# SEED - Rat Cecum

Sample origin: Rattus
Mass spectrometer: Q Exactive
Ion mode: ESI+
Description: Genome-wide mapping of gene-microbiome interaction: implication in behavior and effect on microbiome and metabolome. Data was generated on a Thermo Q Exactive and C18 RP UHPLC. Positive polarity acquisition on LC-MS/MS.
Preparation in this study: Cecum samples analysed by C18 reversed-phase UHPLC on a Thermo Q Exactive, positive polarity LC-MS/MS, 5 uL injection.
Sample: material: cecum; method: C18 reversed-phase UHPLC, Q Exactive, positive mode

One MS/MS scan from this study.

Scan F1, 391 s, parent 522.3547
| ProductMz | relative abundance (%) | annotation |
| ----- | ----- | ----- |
| 481.326 | 26.0 |  |
| 323.829 | 7.6 |  |
| 217.851 | 7.7 |  |
| 184.073 | 100.0 | C5H15NO4P+ |
| 150.874 | 6.4 |  |
| 104.107 | 79.0 | C5H14NO+ |
| 56.021 | 5.8 |  |

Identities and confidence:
F1 (522.3547): lysophosphatidylcholine; LPC 18:1; C26H52NO7P; [M+H]+.
